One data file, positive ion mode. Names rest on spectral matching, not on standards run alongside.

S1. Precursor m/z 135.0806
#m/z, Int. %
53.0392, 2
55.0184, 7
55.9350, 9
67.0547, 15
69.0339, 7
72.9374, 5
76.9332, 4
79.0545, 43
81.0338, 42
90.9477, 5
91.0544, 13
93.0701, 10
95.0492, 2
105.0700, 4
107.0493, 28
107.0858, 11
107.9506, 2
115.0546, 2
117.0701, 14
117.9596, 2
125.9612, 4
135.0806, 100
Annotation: The ion is C9H11O+. Confidence 1.00. tR 3.3 min.
Peaks: 55.0184 C3H3O+ loss of C6H8; 67.0547 C5H7+ loss of C4H4O; 69.0339 C4H5O+ loss of C5H6; 79.0545 C6H7+ loss of C3H4O; 81.0338 C5H5O+ loss of C4H6; 91.0544 C7H7+ loss of C2H4O; 93.0701 C7H9+ loss of C2H2O; 95.0492 C6H7O+ loss of C3H4; 105.0700 C8H9+ loss of CH2O; 107.0493 C7H7O+ loss of C2H4; 107.0858 C8H11+ loss of CO; 117.0701 C9H9+ loss of H2O; 135.0806 precursor

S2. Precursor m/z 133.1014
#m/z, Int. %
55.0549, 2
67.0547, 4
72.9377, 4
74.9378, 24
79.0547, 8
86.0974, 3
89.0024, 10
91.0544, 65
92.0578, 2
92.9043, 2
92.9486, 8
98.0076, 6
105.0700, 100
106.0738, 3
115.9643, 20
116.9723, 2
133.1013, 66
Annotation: The ion is C10H13+. Possibly formed in the source. Confidence 0.90. tR 3.5 min.
Peaks: 79.0547 C6H7+ loss of C4H6; 91.0544 C7H7+ loss of C3H6; 105.0700 C8H9+ loss of C2H4; 133.1013 precursor

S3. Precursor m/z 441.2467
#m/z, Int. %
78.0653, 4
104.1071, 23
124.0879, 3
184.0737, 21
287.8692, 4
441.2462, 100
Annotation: Unassigned. tR 3.5 min.

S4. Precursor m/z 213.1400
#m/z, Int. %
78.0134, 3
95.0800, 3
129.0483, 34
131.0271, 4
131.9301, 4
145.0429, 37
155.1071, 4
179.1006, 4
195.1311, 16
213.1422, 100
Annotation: Unassigned. tR 3.6 min.

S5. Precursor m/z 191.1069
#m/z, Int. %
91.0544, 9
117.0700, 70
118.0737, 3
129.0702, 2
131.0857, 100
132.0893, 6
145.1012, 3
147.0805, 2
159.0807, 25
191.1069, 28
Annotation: The ion is C12H15O2+. Confidence 1.00. tR 3.6 min.
Peaks: 91.0544 C7H7+; 117.0700 C9H9+ loss of C3H6O2; 131.0857 C10H11+ loss of C2H4O2; 159.0807 C11H11O+ loss of CH4O; 191.1069 precursor

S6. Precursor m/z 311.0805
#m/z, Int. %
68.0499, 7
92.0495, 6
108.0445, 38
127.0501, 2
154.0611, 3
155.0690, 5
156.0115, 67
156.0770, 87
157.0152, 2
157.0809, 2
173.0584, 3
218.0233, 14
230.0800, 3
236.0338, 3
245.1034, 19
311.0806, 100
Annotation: Level 2: Sulfadimethoxine | C12H14N4O4S | [M+H]+ | COc1cc(NS(=O)(=O)c2ccc(N)cc2)nc(OC)n1 The spectrum does not separate it from Sulfadoxine (COc1ncnc(NS(=O)(=O)c2ccc(N)cc2)c1OC). Compound class: Benzenoids > Benzene and substituted derivatives. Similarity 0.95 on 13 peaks. tR 3.6 min.
Peaks: 92.0495 C6H6N+; 108.0445 C6H6NO+; 127.0501 C5H7N2O2+; 154.0611 C6H8N3O2+; 156.0115 C6H6NO2S+; 156.0770 C6H10N3O2+; 218.0233 C6H8N3O4S+ loss of C6H7N; 245.1034 C12H13N4O2+ loss of H2O2S; 311.0806 precursor

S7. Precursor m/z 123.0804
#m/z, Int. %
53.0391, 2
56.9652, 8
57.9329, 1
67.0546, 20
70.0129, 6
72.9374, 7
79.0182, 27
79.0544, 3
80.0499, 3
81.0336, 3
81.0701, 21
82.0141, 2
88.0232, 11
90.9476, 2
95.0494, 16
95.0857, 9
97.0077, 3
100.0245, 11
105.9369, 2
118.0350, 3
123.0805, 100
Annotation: Likely formula C8H10O ([M+H]+, ion C8H11O+). Confidence 0.98. tR 3.7 min.
Peaks: 53.0391 C4H5+ loss of C4H6O; 67.0546 C5H7+ loss of C3H4O; 79.0182 C5H3O+ loss of C3H8; 79.0544 C6H7+ loss of C2H4O; 81.0336 C5H5O+ loss of C3H6; 81.0701 C6H9+ loss of C2H2O; 95.0494 C6H7O+ loss of C2H4; 95.0857 C7H11+ loss of CO; 123.0805 precursor

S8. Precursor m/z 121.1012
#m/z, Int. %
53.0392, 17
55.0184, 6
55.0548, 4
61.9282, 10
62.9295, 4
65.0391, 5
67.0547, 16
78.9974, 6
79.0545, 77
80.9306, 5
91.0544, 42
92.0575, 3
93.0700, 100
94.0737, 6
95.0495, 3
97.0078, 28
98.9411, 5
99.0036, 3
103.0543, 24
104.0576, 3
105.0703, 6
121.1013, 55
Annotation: The ion is C9H13+. Confidence 1.00. tR 3.8 min.
Peaks: 53.0392 C4H5+ loss of C5H8; 65.0391 C5H5+ loss of C4H8; 67.0547 C5H7+ loss of C4H6; 79.0545 C6H7+ loss of C3H6; 91.0544 C7H7+ loss of C2H6; 93.0700 C7H9+ loss of C2H4; 105.0703 C8H9+ loss of CH4; 121.1013 precursor

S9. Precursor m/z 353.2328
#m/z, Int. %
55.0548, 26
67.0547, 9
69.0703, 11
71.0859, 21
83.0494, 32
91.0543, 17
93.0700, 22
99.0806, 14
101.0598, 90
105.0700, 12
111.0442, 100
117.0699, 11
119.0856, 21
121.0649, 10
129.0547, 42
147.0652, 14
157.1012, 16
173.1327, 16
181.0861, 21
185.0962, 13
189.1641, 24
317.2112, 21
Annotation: The ion is C20H33O5+. Confidence 1.00. tR 3.9 min.
Peaks: 55.0548 C4H7+; 67.0547 C5H7+; 69.0703 C5H9+; 71.0859 C5H11+; 83.0494 C5H7O+; 91.0543 C7H7+; 93.0700 C7H9+; 99.0806 C6H11O+; 101.0598 C5H9O2+; 105.0700 C8H9+; 111.0442 C6H7O2+; 117.0699 C9H9+; 119.0856 C9H11+; 121.0649 C8H9O+; 129.0547 C6H9O3+; 147.0652 C6H11O4+; 157.1012 C12H13+; 173.1327 C13H17+; 181.0861 C10H13O3+; 185.0962 C13H13O+; 189.1641 C14H21+; 317.2112 C20H29O3+ loss of 2 H2O

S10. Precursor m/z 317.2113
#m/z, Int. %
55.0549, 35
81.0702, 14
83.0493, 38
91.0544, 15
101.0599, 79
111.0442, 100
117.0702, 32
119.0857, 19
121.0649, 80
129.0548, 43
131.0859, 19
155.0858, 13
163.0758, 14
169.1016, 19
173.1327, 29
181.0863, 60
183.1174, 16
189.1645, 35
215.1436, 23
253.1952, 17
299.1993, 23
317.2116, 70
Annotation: The ion is C20H29O3+. Confidence 1.00. tR 3.9 min.
Peaks: 55.0549 C4H7+; 81.0702 C6H9+; 83.0493 C5H7O+; 91.0544 C7H7+; 101.0599 C5H9O2+; 111.0442 C6H7O2+; 117.0702 C9H9+; 119.0857 C9H11+; 121.0649 C8H9O+; 129.0548 C6H9O3+; 131.0859 C10H11+; 155.0858 C12H11+; 163.0758 C10H11O2+; 169.1016 C13H13+; 173.1327 C13H17+; 181.0863 C10H13O3+; 183.1174 C14H15+; 189.1645 C14H21+; 215.1436 C15H19O+; 253.1952 C19H25+ loss of CH2O2 + H2O; 317.2116 precursor

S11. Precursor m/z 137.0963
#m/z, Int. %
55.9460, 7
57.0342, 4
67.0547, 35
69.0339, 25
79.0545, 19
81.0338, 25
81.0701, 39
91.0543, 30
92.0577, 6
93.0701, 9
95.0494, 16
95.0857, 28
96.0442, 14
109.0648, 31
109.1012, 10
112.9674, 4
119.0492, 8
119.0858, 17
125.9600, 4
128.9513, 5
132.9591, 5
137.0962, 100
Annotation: The ion is C9H13O+. Confidence 1.00. tR 3.9 min.
Peaks: 57.0342 C3H5O+ loss of C6H8; 67.0547 C5H7+ loss of C4H6O; 69.0339 C4H5O+ loss of C5H8; 79.0545 C6H7+ loss of C3H6O; 81.0338 C5H5O+ loss of C4H8; 81.0701 C6H9+ loss of C3H4O; 91.0543 C7H7+ loss of C2H6O; 93.0701 C7H9+ loss of C2H4O; 95.0494 C6H7O+ loss of C3H6; 95.0857 C7H11+ loss of C2H2O; 109.0648 C7H9O+ loss of C2H4; 109.1012 C8H13+ loss of CO; 119.0858 C9H11+ loss of H2O; 137.0962 precursor

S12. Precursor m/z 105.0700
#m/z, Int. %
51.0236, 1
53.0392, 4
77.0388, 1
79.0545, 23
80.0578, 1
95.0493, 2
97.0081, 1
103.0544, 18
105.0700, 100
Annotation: The ion is C8H9+. Confidence 1.00. tR 3.9 min.
Peaks: 53.0392 C4H5+ loss of C4H4; 79.0545 C6H7+ loss of C2H2; 105.0700 precursor

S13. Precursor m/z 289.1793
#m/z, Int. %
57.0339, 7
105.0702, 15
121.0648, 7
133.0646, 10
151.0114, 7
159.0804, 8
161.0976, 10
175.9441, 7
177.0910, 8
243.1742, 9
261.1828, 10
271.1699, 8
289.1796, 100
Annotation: The ion is C18H25O3+. Confidence 0.92. tR 4.0 min.
Peaks: 57.0339 C3H5O+; 105.0702 C8H9+; 121.0648 C8H9O+; 133.0646 C9H9O+; 159.0804 C11H11O+; 177.0910 C11H13O2+; 243.1742 C17H23O+ loss of CH2O2; 271.1699 C18H23O2+ loss of H2O; 289.1796 precursor

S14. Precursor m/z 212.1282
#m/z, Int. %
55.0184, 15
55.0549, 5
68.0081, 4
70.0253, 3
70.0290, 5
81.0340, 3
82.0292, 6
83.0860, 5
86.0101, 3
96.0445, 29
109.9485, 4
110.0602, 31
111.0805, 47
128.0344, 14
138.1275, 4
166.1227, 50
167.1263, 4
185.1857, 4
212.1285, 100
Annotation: The ion is C11H18NO3+. Confidence 0.99. tR 4.1 min.
Peaks: 55.0184 C3H3O+; 55.0549 C4H7+; 70.0290 C3H4NO+; 81.0340 C5H5O+; 82.0292 C4H4NO+; 83.0860 C6H11+; 96.0445 C5H6NO+; 110.0602 C6H8NO+; 111.0805 C7H11O+; 128.0344 C5H6NO3+ loss of C6H12; 138.1275 C9H16N+ loss of C2H2O3; 166.1227 C10H16NO+ loss of CH2O2; 212.1285 precursor

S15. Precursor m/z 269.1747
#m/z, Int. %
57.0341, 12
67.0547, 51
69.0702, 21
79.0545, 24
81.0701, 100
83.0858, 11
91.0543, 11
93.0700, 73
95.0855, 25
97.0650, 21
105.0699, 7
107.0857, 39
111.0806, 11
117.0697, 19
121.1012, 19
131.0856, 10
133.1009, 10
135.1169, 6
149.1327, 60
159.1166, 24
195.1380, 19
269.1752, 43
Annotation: The ion is C15H25O4+. Confidence 1.00. tR 4.1 min.
Peaks: 57.0341 C3H5O+; 67.0547 C5H7+; 69.0702 C5H9+; 79.0545 C6H7+; 81.0701 C6H9+; 83.0858 C6H11+; 91.0543 C7H7+; 93.0700 C7H9+; 95.0855 C7H11+; 97.0650 C6H9O+; 105.0699 C8H9+; 107.0857 C8H11+; 111.0806 C7H11O+; 117.0697 C9H9+; 121.1012 C9H13+; 131.0856 C10H11+; 133.1009 C10H13+; 135.1169 C10H15+; 149.1327 C11H17+; 159.1166 C12H15+; 195.1380 C12H19O2+ loss of C3H6O2; 269.1752 precursor

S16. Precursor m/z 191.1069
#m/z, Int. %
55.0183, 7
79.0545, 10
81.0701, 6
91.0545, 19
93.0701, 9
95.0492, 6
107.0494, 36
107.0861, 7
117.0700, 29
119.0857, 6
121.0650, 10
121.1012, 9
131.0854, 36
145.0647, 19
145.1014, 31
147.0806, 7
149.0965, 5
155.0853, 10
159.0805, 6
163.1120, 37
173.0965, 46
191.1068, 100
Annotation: The ion is C12H15O2+. Confidence 1.00. tR 4.1 min.
Peaks: 55.0183 C3H3O+; 79.0545 C6H7+; 81.0701 C6H9+; 91.0545 C7H7+; 93.0701 C7H9+ loss of C5H6O2; 95.0492 C6H7O+ loss of C6H8O; 107.0494 C7H7O+ loss of C5H8O; 107.0861 C8H11+ loss of C4H4O2; 117.0700 C9H9+ loss of C3H6O2; 119.0857 C9H11+ loss of C3H4O2; 121.0650 C8H9O+ loss of C4H6O; 121.1012 C9H13+ loss of C3H2O2; 131.0854 C10H11+ loss of C2H4O2; 145.0647 C10H9O+ loss of C2H6O; 145.1014 C11H13+ loss of CH2O2; 147.0806 C10H11O+ loss of C2H4O; 149.0965 C10H13O+ loss of C2H2O; 155.0853 C12H11+ loss of 2 H2O; 159.0805 C11H11O+ loss of CH4O; 163.1120 C11H15O+ loss of CO; 173.0965 C12H13O+ loss of H2O; 191.1068 precursor

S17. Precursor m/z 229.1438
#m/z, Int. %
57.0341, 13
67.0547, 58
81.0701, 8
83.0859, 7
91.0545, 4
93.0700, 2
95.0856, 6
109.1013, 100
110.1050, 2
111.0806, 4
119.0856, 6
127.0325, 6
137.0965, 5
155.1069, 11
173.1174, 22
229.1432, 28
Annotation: Likely formula C12H20O4 ([M+H]+, ion C12H21O4+). Confidence 0.95. tR 4.1 min.
Peaks: 57.0341 C3H5O+; 67.0547 C5H7+; 81.0701 C6H9+; 83.0859 C6H11+; 91.0545 C7H7+; 95.0856 C7H11+; 109.1013 C8H13+; 111.0806 C7H11O+; 119.0856 C9H11+; 137.0965 C9H13O+ loss of C3H8O3; 155.1069 C9H15O2+ loss of C3H6O2; 173.1174 C9H17O3+ loss of C3H4O; 229.1432 precursor

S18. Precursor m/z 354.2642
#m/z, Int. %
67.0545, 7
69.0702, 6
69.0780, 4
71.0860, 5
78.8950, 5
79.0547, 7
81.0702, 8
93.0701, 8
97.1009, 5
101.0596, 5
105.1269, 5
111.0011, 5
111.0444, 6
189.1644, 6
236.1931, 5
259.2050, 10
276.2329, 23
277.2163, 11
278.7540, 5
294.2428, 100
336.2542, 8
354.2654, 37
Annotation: The ion is C20H36NO4+. Confidence 0.99. tR 4.2 min.
Peaks: 67.0545 C5H7+; 69.0702 C5H9+; 71.0860 C5H11+; 79.0547 C6H7+; 81.0702 C6H9+; 93.0701 C7H9+; 97.1009 C7H13+; 101.0596 C5H9O2+; 111.0444 C6H7O2+; 189.1644 C14H21+; 259.2050 C18H27O+ loss of C2H9NO3; 276.2329 C18H30NO+ loss of C2H6O3; 277.2163 C18H29O2+ loss of C2H7NO2; 294.2428 C18H32NO2+ loss of C2H4O2; 336.2542 C20H34NO3+ loss of H2O; 354.2654 precursor

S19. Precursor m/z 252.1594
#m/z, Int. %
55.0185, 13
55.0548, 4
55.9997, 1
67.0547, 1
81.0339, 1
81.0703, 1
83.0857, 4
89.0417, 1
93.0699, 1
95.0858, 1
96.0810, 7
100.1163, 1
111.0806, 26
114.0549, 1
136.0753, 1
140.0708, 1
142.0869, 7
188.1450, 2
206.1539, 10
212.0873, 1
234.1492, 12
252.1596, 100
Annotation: Likely formula C14H21NO3 ([M+H]+, ion C14H22NO3+). Confidence 0.82. tR 4.3 min.
Peaks: 55.0185 C3H3O+; 55.0548 C4H7+; 67.0547 C5H7+; 81.0703 C6H9+; 83.0857 C6H11+; 93.0699 C7H9+; 95.0858 C7H11+; 96.0810 C6H10N+; 111.0806 C7H11O+; 114.0549 C5H8NO2+; 136.0753 C8H10NO+; 142.0869 C7H12NO2+; 206.1539 C13H20NO+ loss of CH2O2; 234.1492 C14H20NO2+ loss of H2O; 252.1596 precursor

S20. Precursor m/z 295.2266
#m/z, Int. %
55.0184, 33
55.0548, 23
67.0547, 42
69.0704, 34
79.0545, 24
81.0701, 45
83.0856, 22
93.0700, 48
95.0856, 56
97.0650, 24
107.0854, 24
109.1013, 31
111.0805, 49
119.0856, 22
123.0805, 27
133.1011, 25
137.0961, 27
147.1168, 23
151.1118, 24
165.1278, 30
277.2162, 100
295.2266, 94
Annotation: The ion is C18H31O3+. Confidence 1.00. tR 4.4 min.
Peaks: 55.0184 C3H3O+; 55.0548 C4H7+; 67.0547 C5H7+; 69.0704 C5H9+; 79.0545 C6H7+; 81.0701 C6H9+; 83.0856 C6H11+; 93.0700 C7H9+; 95.0856 C7H11+; 97.0650 C6H9O+; 107.0854 C8H11+; 109.1013 C8H13+; 111.0805 C7H11O+; 119.0856 C9H11+; 123.0805 C8H11O+; 133.1011 C10H13+; 137.0961 C9H13O+; 147.1168 C11H15+; 151.1118 C10H15O+; 165.1278 C11H17O+; 277.2162 C18H29O2+ loss of H2O; 295.2266 precursor

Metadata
Species: Mus musculus
Acquired on: Q Exactive
Sample: material: uterus; method: C18 reverse phase, positive ESI, Q Exactive; extract: methanol-water (1:1); sex: female
Study: ABX 3D Mouse Plates 17-21
Repository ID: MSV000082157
